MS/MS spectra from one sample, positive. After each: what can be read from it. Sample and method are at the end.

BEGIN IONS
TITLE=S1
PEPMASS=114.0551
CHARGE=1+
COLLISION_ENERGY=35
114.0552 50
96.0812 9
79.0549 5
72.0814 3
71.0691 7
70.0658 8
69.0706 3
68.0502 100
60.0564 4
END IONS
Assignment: The ion is C5H8NO2+. Likely class: Carboxylic acids and derivatives. Estimated probability 1.00. RT 1007 s.
Peaks:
- 68.0502: C4H6N+
- 70.0658: C4H8N+
- 114.0552: precursor
Ranked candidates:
- 1-Pyrroline-5-carboxylic acid, O=C(O)C1CCC=N1 as [M+H]+: 0.13
- 4-hydroxyproline, O=C(O)C1CC(O)CN1 as [M+H-H2O]+: 0.05
- Propargylglycine, C#CCC(N)C(=O)O as [M+H]+: 0.04
- Acetic acid, 2-(prop-2-ynylamino)-, C#CCNCC(=O)O as [M+H]+: 0.03
- other: 0.75

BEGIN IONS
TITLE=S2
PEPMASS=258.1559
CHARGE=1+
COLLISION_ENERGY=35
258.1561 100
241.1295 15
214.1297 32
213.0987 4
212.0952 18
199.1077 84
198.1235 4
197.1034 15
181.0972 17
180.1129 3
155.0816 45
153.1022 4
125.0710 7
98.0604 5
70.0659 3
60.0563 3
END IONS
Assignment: Ion C10H20N5O3+, likely [M+H]+ of C10H19N5O3; structure open. Estimated probability 0.97. RT 1010 s.
Peaks:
- 98.0604: C5H8NO+
- 125.0710: C6H9N2O+
- 153.1022: C8H13N2O+
- 155.0816: C7H11N2O2+
- 180.1129: C9H14N3O+
- 181.0972: C9H13N2O2+
- 197.1034: C8H13N4O2+
- 198.1235: C9H16N3O2+
- 199.1077: C9H15N2O3+
- 214.1297: C8H16N5O2+
- 241.1295: C10H17N4O3+
- 258.1561: precursor
Ranked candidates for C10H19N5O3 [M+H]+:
- CC(O)C1NC(=O)C(CCCNC(=N)N)NC1=O (in silico): 0.13
- other: 0.87

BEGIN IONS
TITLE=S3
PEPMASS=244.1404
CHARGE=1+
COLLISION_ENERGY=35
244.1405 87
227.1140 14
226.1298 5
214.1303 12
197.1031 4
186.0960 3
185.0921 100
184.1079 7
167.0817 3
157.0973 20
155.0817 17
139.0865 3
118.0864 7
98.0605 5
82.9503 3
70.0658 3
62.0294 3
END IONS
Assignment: Ion C9H18N5O3+, likely [M+H]+ of C9H17N5O3; structure open. Likely class: Carboxylic acids and derivatives. Estimated probability 0.97. RT 1007 s.
Peaks:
- 98.0605: C5H8NO+
- 118.0864: C5H12NO2+
- 155.0817: C7H11N2O2+
- 157.0973: C7H13N2O2+
- 184.1079: C8H14N3O2+
- 185.0921: C8H13N2O3+
- 197.1031: C8H13N4O2+
- 214.1303: C8H16N5O2+
- 226.1298: C9H16N5O2+
- 227.1140: C9H15N4O3+
- 244.1405: precursor
Ranked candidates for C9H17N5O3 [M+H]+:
- N=C(N)NCCCC1NC(=O)C(CO)NC1=O (in silico): 0.11
- other: 0.89

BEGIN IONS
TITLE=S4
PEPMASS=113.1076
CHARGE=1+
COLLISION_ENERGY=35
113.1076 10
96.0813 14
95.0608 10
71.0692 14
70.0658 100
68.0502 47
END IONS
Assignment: Ion C6H13N2+, likely [M+H]+ of C6H12N2; structure open. Estimated probability 0.93. RT 1009 s.
Peaks:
- 68.0502: C4H6N+
- 70.0658: C4H8N+
- 96.0813: C6H10N+
- 113.1076: precursor

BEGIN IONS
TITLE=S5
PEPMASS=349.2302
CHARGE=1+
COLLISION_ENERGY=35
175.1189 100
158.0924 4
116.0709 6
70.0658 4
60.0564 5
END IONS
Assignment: The ion is C12H29N8O4+. Likely class: Carboxylic acids and derivatives. Estimated probability 0.99. RT 1009 s.
Peaks:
- 116.0709: C5H10NO2+
- 158.0924: C6H12N3O2+
- 175.1189: C6H15N4O2+

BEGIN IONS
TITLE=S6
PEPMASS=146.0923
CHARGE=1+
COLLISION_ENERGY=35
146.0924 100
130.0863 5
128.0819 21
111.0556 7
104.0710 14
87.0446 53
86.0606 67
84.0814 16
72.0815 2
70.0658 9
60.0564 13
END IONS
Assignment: Ion C5H12N3O2+, likely [M+H]+ of C5H11N3O2; structure open. Likely class: Carboxylic acids and derivatives. Estimated probability 1.00. RT 1011 s.
Peaks:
- 70.0658: C4H8N+
- 86.0606: C4H8NO+
- 87.0446: C4H7O2+
- 104.0710: C4H10NO2+
- 111.0556: C5H7N2O+
- 128.0819: C5H10N3O+
- 146.0924: precursor
Ranked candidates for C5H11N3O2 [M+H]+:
- 4-guanidinobutanoic acid, NC(N)=NCCCC(=O)O: 0.46
- 4-(hydrazinylmethylideneamino)butanoic acid, NN=CNCCCC(=O)O: 0.17
- other: 0.37

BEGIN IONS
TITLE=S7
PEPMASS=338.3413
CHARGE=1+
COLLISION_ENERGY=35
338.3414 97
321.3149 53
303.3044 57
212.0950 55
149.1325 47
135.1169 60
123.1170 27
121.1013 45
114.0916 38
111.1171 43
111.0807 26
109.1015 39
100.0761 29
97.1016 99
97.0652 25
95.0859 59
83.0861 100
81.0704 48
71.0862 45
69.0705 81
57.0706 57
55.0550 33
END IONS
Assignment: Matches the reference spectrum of FA 22:1 amide: C22H43NO, ion [M+H]+. Double-bond position and branching are not determined. Class: fatty acid amide. RT 1008 s.
Peaks:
- 55.0550: C4H7+
- 57.0706: C4H9+
- 69.0705: C5H9+
- 71.0862: C5H11+
- 81.0704: C6H9+
- 83.0861: C6H11+
- 95.0859: C7H11+
- 97.0652: C6H9O+
- 97.1016: C7H13+
- 100.0761: C5H10NO+
- 109.1015: C8H13+
- 111.0807: C7H11O+
- 111.1171: C8H15+
- 114.0916: C6H12NO+
- 121.1013: C9H13+
- 123.1170: C9H15+
- 135.1169: C10H15+
- 149.1325: C11H17+
- 303.3044: C22H39+
- 321.3149: C22H41O+
- 338.3414: precursor

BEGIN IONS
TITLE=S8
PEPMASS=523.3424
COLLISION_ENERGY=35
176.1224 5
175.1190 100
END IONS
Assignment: Not annotated. RT 1009 s.

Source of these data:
Species: Bacteroides fragilis
Instrument: Thermo Q-Exactive HF
This injection: strain: ATCC 25285; material: microbial cells; treatment: 13C-labelled inulin tracer; method: HILIC-HRMS; time: 24 h; sample source: Bacteroides fragilis cells
Dataset: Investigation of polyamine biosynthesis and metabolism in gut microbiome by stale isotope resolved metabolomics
